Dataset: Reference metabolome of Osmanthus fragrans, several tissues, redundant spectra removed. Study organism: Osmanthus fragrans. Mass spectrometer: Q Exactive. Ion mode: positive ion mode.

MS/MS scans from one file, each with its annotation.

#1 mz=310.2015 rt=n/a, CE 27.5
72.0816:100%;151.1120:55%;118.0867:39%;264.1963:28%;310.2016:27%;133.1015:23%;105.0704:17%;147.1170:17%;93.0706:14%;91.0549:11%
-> Likely formula C17H27NO4 ([M+H]+, ion C17H28NO4+). Likely class: Carboxylic acids and derivatives.
Annotated peaks: 310.2016 C17H28NO4+ precursor | 264.1963 C16H26NO2+ (CH2O2 lost) | 151.1120 C10H15O+ (C7H13NO3 lost) | 147.1170 C11H15+ (C6H13NO4 lost) | 133.1015 C10H13+ (C7H15NO4 lost) | 118.0867 C5H12NO2+ (C12H16O2 lost) | 105.0704 C8H9+ | 93.0706 C7H9+ | 91.0549 C7H7+ | 72.0816 C4H10N+
Possible structures for C17H27NO4 [M+H]+ (probability): 0.14 CCC=CCC1C(=O)CCC1CC(=O)NC(C(=O)O)C(C)C (in silico) | 0.86 none of these

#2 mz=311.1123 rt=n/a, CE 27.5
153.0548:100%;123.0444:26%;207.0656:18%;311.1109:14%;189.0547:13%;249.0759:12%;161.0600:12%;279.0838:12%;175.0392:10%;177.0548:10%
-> Tentative composition C15H19O7+.
Annotated peaks: 311.1109 C15H19O7+ precursor | 249.0759 C13H13O5+ (C2H6O2 lost) | 207.0656 C11H11O4+ (C4H8O3 lost) | 189.0547 C11H9O3+ (C4H10O4 lost) | 177.0548 C10H9O3+ (C5H10O4 lost) | 175.0392 C10H7O3+ (C5H12O4 lost) | 161.0600 C10H9O2+ (C5H10O5 lost) | 153.0548 C8H9O3+ (C7H10O4 lost) | 123.0444 C7H7O2+ (C8H12O5 lost)

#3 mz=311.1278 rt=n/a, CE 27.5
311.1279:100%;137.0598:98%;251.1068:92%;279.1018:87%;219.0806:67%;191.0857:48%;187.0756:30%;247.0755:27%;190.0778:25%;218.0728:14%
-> Composition C19H19O4+; not identified further.
Annotated peaks: 311.1279 C19H19O4+ precursor | 279.1018 C18H15O3+ (CH4O lost) | 251.1068 C17H15O2+ (C2H4O2 lost) | 247.0755 C17H11O2+ (C2H8O2 lost) | 219.0806 C16H11O+ (C3H8O3 lost) | 218.0728 C16H10O+• | 191.0857 C15H11+ (C4H8O4 lost) | 190.0778 C15H10+• | 187.0756 C12H11O2+ (C7H8O2 lost) | 137.0598 C8H9O2+ (C11H10O2 lost)

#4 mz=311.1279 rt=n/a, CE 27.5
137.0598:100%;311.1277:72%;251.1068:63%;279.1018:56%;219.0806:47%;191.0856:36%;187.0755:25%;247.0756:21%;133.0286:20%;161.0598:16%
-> Composition C19H19O4+; not identified further.
Annotated peaks: 311.1277 C19H19O4+ precursor | 279.1018 C18H15O3+ (CH4O lost) | 251.1068 C17H15O2+ (C2H4O2 lost) | 247.0756 C17H11O2+ (C2H8O2 lost) | 219.0806 C16H11O+ (C3H8O3 lost) | 191.0856 C15H11+ (C4H8O4 lost) | 187.0755 C12H11O2+ (C7H8O2 lost) | 161.0598 C10H9O2+ (C9H10O2 lost) | 137.0598 C8H9O2+ (C11H10O2 lost) | 133.0286 C8H5O2+ (C11H14O2 lost)

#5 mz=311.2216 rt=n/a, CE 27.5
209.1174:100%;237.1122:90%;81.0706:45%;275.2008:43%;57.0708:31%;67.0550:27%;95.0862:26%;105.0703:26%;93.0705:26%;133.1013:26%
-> Composition C18H31O4+; not identified further.
Annotated peaks: 275.2008 C18H27O2+ (2 H2O lost) | 209.1174 C12H17O3+ (C6H14O lost) | 133.1013 C10H13+ (C8H18O4 lost) | 105.0703 C8H9+ | 95.0862 C7H11+ | 93.0705 C7H9+ | 81.0706 C6H9+ | 67.0550 C5H7+ | 57.0708 C4H9+

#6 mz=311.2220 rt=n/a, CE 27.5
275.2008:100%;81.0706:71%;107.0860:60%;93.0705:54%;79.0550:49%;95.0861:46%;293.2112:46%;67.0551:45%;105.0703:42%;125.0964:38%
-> Composition C18H31O4+; not identified further. Likely class: Fatty Acyls.
Annotated peaks: 293.2112 C18H29O3+ (H2O lost) | 275.2008 C18H27O2+ (2 H2O lost) | 125.0964 C8H13O+ (C10H18O3 lost) | 107.0860 C8H11+ | 105.0703 C8H9+ | 95.0861 C7H11+ | 93.0705 C7H9+ | 81.0706 C6H9+ | 79.0550 C6H7+ | 67.0551 C5H7+

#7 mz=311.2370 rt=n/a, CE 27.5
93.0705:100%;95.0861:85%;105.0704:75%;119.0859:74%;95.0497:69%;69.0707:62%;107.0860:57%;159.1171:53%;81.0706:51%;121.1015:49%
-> Composition C22H31O+; not identified further.
Annotated peaks: 159.1171 C12H15+ (C10H16O lost) | 121.1015 C9H13+ (C13H18O lost) | 119.0859 C9H11+ (C13H20O lost) | 107.0860 C8H11+ | 105.0704 C8H9+ | 95.0861 C7H11+ | 95.0497 C6H7O+ | 93.0705 C7H9+ | 81.0706 C6H9+ | 69.0707 C5H9+
Possible structures (probability): 0.07 Desogestrel, C#CC1(O)CCC2C3CCC4=CCCCC4C3C(=C)CC21CC as [M+H]+ | 0.07 CC(C=CC=C(C)C1=CC2=C(C)CCCC2(C)CCC1)=CC=O as [M+H]+ | 0.06 CC(C=CC=C(C)C1=CC2=C(CCC1)CCCC2(C)C)=CC=O as [M+H]+ | 0.04 CC12Cc3cocc3CC1CCC1C2CCC2(C)C1CCC2(C)O as [M+H-H2O]+ | 0.76 none of these

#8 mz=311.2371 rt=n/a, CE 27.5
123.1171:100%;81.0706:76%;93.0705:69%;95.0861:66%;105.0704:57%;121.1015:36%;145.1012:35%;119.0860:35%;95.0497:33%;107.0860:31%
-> Composition C22H31O+; not identified further.
Annotated peaks: 145.1012 C11H13+ (C11H18O lost) | 123.1171 C9H15+ (C13H16O lost) | 121.1015 C9H13+ (C13H18O lost) | 119.0860 C9H11+ (C13H20O lost) | 107.0860 C8H11+ | 105.0704 C8H9+ | 95.0861 C7H11+ | 95.0497 C6H7O+ | 93.0705 C7H9+ | 81.0706 C6H9+
Possible structures (probability): 0.07 Desogestrel, C#CC1(O)CCC2C3CCC4=CCCCC4C3C(=C)CC21CC as [M+H]+ | 0.07 CC(C=CC=C(C)C1=CC2=C(C)CCCC2(C)CCC1)=CC=O as [M+H]+ | 0.06 CC(C=CC=C(C)C1=CC2=C(CCC1)CCCC2(C)C)=CC=O as [M+H]+ | 0.04 CC12Cc3cocc3CC1CCC1C2CCC2(C)C1CCC2(C)O as [M+H-H2O]+ | 0.76 none of these

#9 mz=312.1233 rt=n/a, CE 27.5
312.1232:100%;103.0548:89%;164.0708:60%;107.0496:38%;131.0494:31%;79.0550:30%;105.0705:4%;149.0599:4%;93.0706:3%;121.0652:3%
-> Composition C18H18NO4+; not identified further.
Annotated peaks: 312.1232 C18H18NO4+ precursor | 164.0708 C9H10NO2+ (C9H8O2 lost) | 149.0599 C9H9O2+ (C9H9NO2 lost) | 131.0494 C9H7O+ (C9H11NO3 lost) | 107.0496 C7H7O+ | 105.0705 C8H9+ | 103.0548 C8H7+ | 79.0550 C6H7+

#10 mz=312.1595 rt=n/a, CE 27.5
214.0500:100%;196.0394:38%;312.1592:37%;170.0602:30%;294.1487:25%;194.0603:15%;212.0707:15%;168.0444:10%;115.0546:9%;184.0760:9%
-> Likely formula C19H21NO3 ([M+H]+, ion C19H22NO3+).
Annotated peaks: 312.1592 C19H22NO3+ precursor | 294.1487 C19H20NO2+ (H2O lost) | 214.0500 C12H8NO3+ (C7H14 lost) | 212.0707 C13H10NO2+ (C6H12O lost) | 194.0603 C13H8NO+ (C6H14O2 lost) | 184.0760 C12H10NO+ (C7H12O2 lost) | 170.0602 C11H8NO+ (C8H14O2 lost) | 168.0444 C11H6NO+ (C8H16O2 lost) | 115.0546 C9H7+ (C10H15NO3 lost)

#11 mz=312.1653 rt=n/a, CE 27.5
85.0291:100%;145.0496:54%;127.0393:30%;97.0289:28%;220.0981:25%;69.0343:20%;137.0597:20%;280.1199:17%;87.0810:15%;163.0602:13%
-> Likely formula C12H22O8 ([M+NH4]+, ion C12H26NO8+).
Annotated peaks: 163.0602 C6H11O5+ (C6H15NO3 lost) | 145.0496 C6H9O4+ (C6H17NO4 lost) | 137.0597 C8H9O2+ (C4H17NO6 lost) | 127.0393 C6H7O3+ (C6H19NO5 lost) | 97.0289 C5H5O2+ | 87.0810 C5H11O+ | 85.0291 C4H5O2+ | 69.0343 C4H5O+

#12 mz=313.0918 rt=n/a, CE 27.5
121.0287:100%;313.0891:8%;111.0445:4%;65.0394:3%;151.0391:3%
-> Likely formula C14H16O8 ([M+H]+, ion C14H17O8+).
Annotated peaks: 313.0891 C14H17O8+ precursor | 121.0287 C7H5O2+ (C7H12O6 lost)
Possible structures for C14H16O8 [M+H]+ (probability): 0.36 O=C(OC1CC(O)(C(=O)O)CC(O)C1O)c1ccc(O)cc1 | 0.64 none of these

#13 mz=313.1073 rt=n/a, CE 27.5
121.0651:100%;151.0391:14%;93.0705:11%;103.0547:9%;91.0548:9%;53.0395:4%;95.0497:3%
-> Tentative composition C18H17O5+.
Annotated peaks: 151.0391 C8H7O3+ (C10H10O2 lost) | 121.0651 C8H9O+ (C10H8O4 lost) | 103.0547 C8H7+ | 93.0705 C7H9+ | 91.0548 C7H7+

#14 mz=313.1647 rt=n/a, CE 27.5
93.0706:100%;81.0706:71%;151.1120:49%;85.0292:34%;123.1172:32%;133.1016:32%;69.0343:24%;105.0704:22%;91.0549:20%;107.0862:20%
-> Composition C16H25O6+; not identified further.
Annotated peaks: 151.1120 C10H15O+ (C6H10O5 lost) | 133.1016 C10H13+ (C6H12O6 lost) | 123.1172 C9H15+ (C7H10O6 lost) | 107.0862 C8H11+ | 105.0704 C8H9+ | 93.0706 C7H9+ | 91.0549 C7H7+ | 85.0292 C4H5O2+ | 81.0706 C6H9+ | 69.0343 C4H5O+

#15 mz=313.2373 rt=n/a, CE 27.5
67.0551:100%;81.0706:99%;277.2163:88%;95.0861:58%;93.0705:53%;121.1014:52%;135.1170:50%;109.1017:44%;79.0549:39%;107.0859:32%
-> Composition C18H33O4+; not identified further.
Annotated peaks: 277.2163 C18H29O2+ (2 H2O lost) | 135.1170 C10H15+ (C8H18O4 lost) | 121.1014 C9H13+ (C9H20O4 lost) | 109.1017 C8H13+ | 107.0859 C8H11+ | 95.0861 C7H11+ | 93.0705 C7H9+ | 81.0706 C6H9+ | 79.0549 C6H7+ | 67.0551 C5H7+

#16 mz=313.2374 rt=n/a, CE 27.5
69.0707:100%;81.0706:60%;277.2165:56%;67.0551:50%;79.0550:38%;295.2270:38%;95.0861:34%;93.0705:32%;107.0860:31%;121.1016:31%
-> Composition C18H33O4+; not identified further.
Annotated peaks: 295.2270 C18H31O3+ (H2O lost) | 277.2165 C18H29O2+ (2 H2O lost) | 121.1016 C9H13+ (C9H20O4 lost) | 107.0860 C8H11+ | 95.0861 C7H11+ | 93.0705 C7H9+ | 81.0706 C6H9+ | 79.0550 C6H7+ | 69.0707 C5H9+ | 67.0551 C5H7+

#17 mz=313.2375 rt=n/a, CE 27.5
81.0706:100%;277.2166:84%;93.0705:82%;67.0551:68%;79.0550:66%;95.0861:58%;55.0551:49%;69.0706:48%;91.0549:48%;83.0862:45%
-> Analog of FA 18:2; mass difference +31.9898, +O2. Likely C18H32O4, observed as [M+H]+. The link is tentative.
Annotated peaks: 95.0861 C7H11+ | 93.0705 C7H9+ | 91.0549 C7H7+ | 83.0862 C6H11+ | 81.0706 C6H9+ | 79.0550 C6H7+ | 69.0706 C5H9+ | 67.0551 C5H7+ | 55.0551 C4H7+

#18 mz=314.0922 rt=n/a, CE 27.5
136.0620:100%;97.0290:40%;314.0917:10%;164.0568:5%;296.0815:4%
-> 5'-Deoxy-5'-(methylsulfinyl)adenosine, C11H15N5O4S, [M+H]+, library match (level 2). SMILES CS(=O)CC1OC(n2cnc3c(N)ncnc32)C(O)C1O.
Annotated peaks: 314.0917 C11H16N5O4S+ precursor | 164.0568 C6H6N5O+ (C5H10O3S lost) | 136.0620 C5H6N5+ protonated adenine | 97.0290 C5H5O2+

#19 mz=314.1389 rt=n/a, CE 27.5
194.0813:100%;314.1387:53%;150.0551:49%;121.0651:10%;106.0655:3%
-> Composition C18H20NO4+; not identified further.
Annotated peaks: 314.1387 C18H20NO4+ precursor | 194.0813 C10H12NO3+ (C8H8O lost) | 150.0551 C8H8NO2+ (C10H12O2 lost) | 121.0651 C8H9O+ (C10H11NO3 lost)

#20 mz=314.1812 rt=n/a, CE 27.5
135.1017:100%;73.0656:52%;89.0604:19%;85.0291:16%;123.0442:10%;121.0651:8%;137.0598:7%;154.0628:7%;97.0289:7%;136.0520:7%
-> Likely formula C12H24O8 ([M+NH4]+, ion C12H28NO8+). Likely class: Organooxygen compounds.
Annotated peaks: 137.0598 C8H9O2+ (C4H19NO6 lost) | 135.1017 C6H15O3+ (C6H13NO5 lost) | 123.0442 C7H7O2+ (C5H21NO6 lost) | 121.0651 C8H9O+ (C4H19NO7 lost) | 97.0289 C5H5O2+ | 89.0604 C4H9O2+ | 85.0291 C4H5O2+ | 73.0656 C4H9O+
Possible structures for C12H24O8 [M+NH4]+ (probability): 0.18 CCOCCOCCOC1OC(CO)C(O)C(O)C1O (in silico) | 0.82 none of these

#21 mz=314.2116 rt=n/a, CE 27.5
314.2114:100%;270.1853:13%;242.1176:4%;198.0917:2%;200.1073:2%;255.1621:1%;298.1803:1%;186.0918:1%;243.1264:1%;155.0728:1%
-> Composition C20H28NO2+; not identified further.
Annotated peaks: 314.2114 C20H28NO2+ precursor | 298.1803 C19H24NO2+ (CH4 lost) | 270.1853 C18H24NO+ (C2H4O lost) | 242.1176 C15H16NO2+ (C5H12 lost) | 200.1073 C13H14NO+ (C7H14O lost) | 198.0917 C13H12NO+ (C7H16O lost) | 186.0918 C12H12NO+ (C8H16O lost)

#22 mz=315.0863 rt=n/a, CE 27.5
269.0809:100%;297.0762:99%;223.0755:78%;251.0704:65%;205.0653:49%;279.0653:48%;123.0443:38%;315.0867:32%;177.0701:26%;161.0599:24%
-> Composition C17H15O6+; not identified further.
Annotated peaks: 315.0867 C17H15O6+ precursor | 297.0762 C17H13O5+ (H2O lost) | 279.0653 C17H11O4+ (2 H2O lost) | 269.0809 C16H13O4+ (CH2O2 lost) | 251.0704 C16H11O3+ (CH2O2 + H2O lost) | 223.0755 C15H11O2+ (C2H4O4 lost) | 205.0653 C15H9O+ (C2H6O5 lost) | 177.0701 C14H9+ (C3H6O6 lost) | 161.0599 C10H9O2+ (C7H6O4 lost) | 123.0443 C7H7O2+ (C10H8O4 lost)

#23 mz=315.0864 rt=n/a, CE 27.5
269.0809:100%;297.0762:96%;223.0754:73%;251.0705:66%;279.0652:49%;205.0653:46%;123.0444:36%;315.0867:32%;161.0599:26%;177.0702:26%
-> Composition C17H15O6+; not identified further.
Annotated peaks: 315.0867 C17H15O6+ precursor | 297.0762 C17H13O5+ (H2O lost) | 279.0652 C17H11O4+ (2 H2O lost) | 269.0809 C16H13O4+ (CH2O2 lost) | 251.0705 C16H11O3+ (CH2O2 + H2O lost) | 223.0754 C15H11O2+ (C2H4O4 lost) | 205.0653 C15H9O+ (C2H6O5 lost) | 177.0702 C14H9+ (C3H6O6 lost) | 161.0599 C10H9O2+ (C7H6O4 lost) | 123.0444 C7H7O2+ (C10H8O4 lost)

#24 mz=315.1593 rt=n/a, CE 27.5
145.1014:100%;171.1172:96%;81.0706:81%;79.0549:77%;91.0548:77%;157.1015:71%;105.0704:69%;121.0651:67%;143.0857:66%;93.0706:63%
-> Composition C19H23O4+; not identified further.
Annotated peaks: 171.1172 C13H15+ (C6H8O4 lost) | 157.1015 C12H13+ (C7H10O4 lost) | 145.1014 C11H13+ (C8H10O4 lost) | 143.0857 C11H11+ (C8H12O4 lost) | 121.0651 C8H9O+ (C11H14O3 lost) | 105.0704 C8H9+ | 93.0706 C7H9+ | 91.0548 C7H7+ | 81.0706 C6H9+ | 79.0549 C6H7+

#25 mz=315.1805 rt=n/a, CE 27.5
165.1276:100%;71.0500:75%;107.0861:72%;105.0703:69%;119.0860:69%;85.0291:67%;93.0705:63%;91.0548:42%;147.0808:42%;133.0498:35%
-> Composition C16H27O6+; not identified further.
Annotated peaks: 165.1276 C11H17O+ (C5H10O5 lost) | 147.0808 C10H11O+ (C6H16O5 lost) | 133.0498 C5H9O4+ (C11H18O2 lost) | 119.0860 C9H11+ (C7H16O6 lost) | 107.0861 C8H11+ | 105.0703 C8H9+ | 93.0705 C7H9+ | 91.0548 C7H7+ | 85.0291 C4H5O2+ | 71.0500 C4H7O+

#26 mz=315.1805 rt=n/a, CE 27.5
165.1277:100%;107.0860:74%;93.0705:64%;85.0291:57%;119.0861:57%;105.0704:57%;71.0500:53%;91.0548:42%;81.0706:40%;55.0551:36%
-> Composition C16H27O6+; not identified further.
Annotated peaks: 165.1277 C11H17O+ (C5H10O5 lost) | 119.0861 C9H11+ (C7H16O6 lost) | 107.0860 C8H11+ | 105.0704 C8H9+ | 93.0705 C7H9+ | 91.0548 C7H7+ | 85.0291 C4H5O2+ | 81.0706 C6H9+ | 71.0500 C4H7O+ | 55.0551 C4H7+

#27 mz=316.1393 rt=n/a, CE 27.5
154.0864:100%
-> Composition C14H22NO7+; not identified further.
Annotated peaks: 154.0864 C8H12NO2+ (C6H10O5 lost)

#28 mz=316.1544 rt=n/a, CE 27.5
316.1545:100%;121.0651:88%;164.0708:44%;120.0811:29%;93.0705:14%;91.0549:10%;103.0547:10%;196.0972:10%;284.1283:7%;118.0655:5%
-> Composition C18H22NO4+; not identified further.
Annotated peaks: 316.1545 C18H22NO4+ precursor | 284.1283 C17H18NO3+ (CH4O lost) | 196.0972 C10H14NO3+ (C8H8O lost) | 164.0708 C9H10NO2+ (C9H12O2 lost) | 121.0651 C8H9O+ (C10H13NO3 lost) | 120.0811 C8H10N+ (C10H12O4 lost) | 118.0655 C8H8N+ (C10H14O4 lost) | 103.0547 C8H7+ | 93.0705 C7H9+ | 91.0549 C7H7+

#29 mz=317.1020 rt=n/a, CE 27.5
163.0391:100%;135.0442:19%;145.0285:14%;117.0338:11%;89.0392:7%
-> Likely formula C17H16O6 ([M+H]+, ion C17H17O6+). Likely class: Cinnamic acids and derivatives.
Annotated peaks: 163.0391 C9H7O3+ (C8H10O3 lost) | 145.0285 C9H5O2+ (C8H12O4 lost) | 135.0442 C8H7O2+ (C9H10O4 lost) | 117.0338 C8H5O+ | 89.0392 C7H5+

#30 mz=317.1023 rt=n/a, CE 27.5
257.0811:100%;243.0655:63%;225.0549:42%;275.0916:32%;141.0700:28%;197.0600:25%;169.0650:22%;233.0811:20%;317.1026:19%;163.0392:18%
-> Composition C17H17O6+; not identified further.
Annotated peaks: 317.1026 C17H17O6+ precursor | 275.0916 C15H15O5+ (C2H2O lost) | 257.0811 C15H13O4+ (C2H4O2 lost) | 243.0655 C14H11O4+ (C3H6O2 lost) | 233.0811 C13H13O4+ (C4H4O2 lost) | 225.0549 C14H9O3+ (C3H8O3 lost) | 197.0600 C13H9O2+ (C4H8O4 lost) | 169.0650 C12H9O+ (C5H8O5 lost) | 163.0392 C9H7O3+ (C8H10O3 lost) | 141.0700 C11H9+ (C6H8O6 lost)
Possible structures for C17H16O6 [M+H]+ (probability): 0.08 COC(=O)CC1CC2=C(C(=O)c3c(O)cccc3C2=O)C(C)O1 | 0.04 COC(=O)CC1CC2=C(C(=O)c3cccc(O)c3C2=O)C(C)O1 | 0.88 none of these
